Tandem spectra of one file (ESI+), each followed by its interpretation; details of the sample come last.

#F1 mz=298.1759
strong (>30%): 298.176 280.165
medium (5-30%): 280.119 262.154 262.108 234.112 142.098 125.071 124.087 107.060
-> Peaks explained: 280.165 C14H22N3O3+, 262.154 C14H20N3O2+, 234.112 C13H16NO3+, 142.098 C6H12N3O+, 125.071 C6H9N2O+, 124.087 C6H10N3+. Tentative composition C14H24N3O4+. Observed at 7.7 min.

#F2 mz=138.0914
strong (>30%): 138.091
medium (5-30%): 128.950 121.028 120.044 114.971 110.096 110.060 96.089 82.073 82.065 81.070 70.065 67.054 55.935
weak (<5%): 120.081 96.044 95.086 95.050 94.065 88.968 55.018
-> Fragments: 110.096 C7H12N+, 110.060 C6H8NO+, 82.065 C5H8N+, 70.065 C4H8N+. Composition C8H12NO+; not identified further. Observed at 7.7 min.

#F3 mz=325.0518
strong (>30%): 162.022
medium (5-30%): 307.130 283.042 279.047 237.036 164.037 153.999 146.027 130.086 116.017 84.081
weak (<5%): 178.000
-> Fragment formulas: 283.042 C8H15N2O5S2+, 279.047 C9H15N2O4S2+, 237.036 C7H13N2O3S2+, 164.037 C5H10NO3S+, 162.022 C5H8NO3S+, 116.017 C4H6NOS+. Formula C10H16N2O6S2, ion [M+H]+. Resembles N,N'-Diacetyl-L-cystine (CC(=O)NC(CSSCC(NC(C)=O)C(=O)O)C(=O)O) but not peak for peak; possibly an isomer. Class: Organic acids and derivatives / Carboxylic acids and derivatives. Observed at 7.7 min.

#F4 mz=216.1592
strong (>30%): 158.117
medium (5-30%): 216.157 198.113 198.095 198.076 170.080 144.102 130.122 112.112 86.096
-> Peaks explained: 158.117 C8H16NO2+, 112.112 C7H14N+. C11H22NO3+; most likely C11H21NO3 as [M+H]+. No structure assigned. Likely class: Carboxylic acids and derivatives. Observed at 7.8 min.
Candidates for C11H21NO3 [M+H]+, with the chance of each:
CCC(C)C(NC(C)CC(C)=O)C(=O)O (35%)
CC(=O)CC(C)NC(CC(C)C)C(=O)O (3%)
not listed (62%)

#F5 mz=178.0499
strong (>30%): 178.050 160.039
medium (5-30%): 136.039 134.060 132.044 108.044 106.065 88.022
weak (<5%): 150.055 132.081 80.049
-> Main product ions: 160.039 C9H6NO2+, 136.039 C7H6NO2+, 134.060 C8H8NO+, 132.044 C8H6NO+, 108.044 C6H6NO+, 106.065 C7H8N+. Composition C9H8NO3+; not identified further. Observed at 7.8 min.

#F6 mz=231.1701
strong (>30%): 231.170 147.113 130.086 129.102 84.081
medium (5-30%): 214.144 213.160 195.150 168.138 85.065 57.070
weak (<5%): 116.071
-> Main product ions: 147.113 C6H15N2O2+, 129.102 C6H13N2O+, 84.081 C5H10N+. C11H23N2O3+; most likely C11H22N2O3 as [M+H]+. No structure assigned. Likely class: Carboxylic acids and derivatives. Observed at 7.8 min.
Candidates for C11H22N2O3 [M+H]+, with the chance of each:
6-amino-2-(3-methylbutanoylamino)hexanoic acid, CC(C)CC(=O)NC(CCCCN)C(=O)O (12%)
Lys-C5:0, CCCCC(=O)NC(CCCCN)C(=O)O (in silico) (12%)
2-amino-6-(pentanoylamino)hexanoic acid, CCCCC(=O)NCCCCC(N)C(=O)O (in silico) (3%)
not listed (73%)

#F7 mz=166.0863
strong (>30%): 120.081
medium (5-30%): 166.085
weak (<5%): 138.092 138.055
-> Assigned ions: 138.092 C8H12NO+, 138.055 C7H8NO2+, 120.081 C8H10N+. Best structure, with high confidence: Phenylalanine, NC(Cc1ccccc1)C(=O)O (C9H11NO2, [M+H]+). Likely class: Carboxylic acids and derivatives. Observed at 7.8 min.
Candidates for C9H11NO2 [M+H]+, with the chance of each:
Phenylalanine, NC(Cc1ccccc1)C(=O)O (90%)
not listed (10%)

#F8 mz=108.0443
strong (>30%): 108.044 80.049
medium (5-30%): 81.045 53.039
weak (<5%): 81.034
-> Composition C6H6NO+; not identified further. Observed at 7.8 min.
Candidates, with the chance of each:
Pyridine-3-carbaldehyde, O=Cc1cccnc1 as [M+H]+ (17%)
5-(hydroxymethyl)-1H-pyrrole-2-carbaldehyde, O=Cc1ccc(CO)[nH]1 as [M+H-H2O]+ (5%)
1,4-dihydropyridine-3-carboxylic acid, O=C(O)C1=CNC=CC1 as [M+H-H2O]+ (4%)
3-(hydroxymethyl)-1H-pyrrole-2-carbaldehyde, O=Cc1[nH]ccc1CO as [M+H-H2O]+ (4%)
4-(hydroxymethyl)-1H-pyrrole-3-carbaldehyde, O=Cc1c[nH]cc1CO as [M+H-H2O]+ (3%)
not listed (67%)

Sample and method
Source: Homo sapiens
Extract: wet
Method: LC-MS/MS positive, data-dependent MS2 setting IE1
Treatment: vegan diet
Material: stool
Dataset: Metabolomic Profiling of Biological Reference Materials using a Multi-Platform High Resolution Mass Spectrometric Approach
Keywords: Metabolomics, Biofluid
Repository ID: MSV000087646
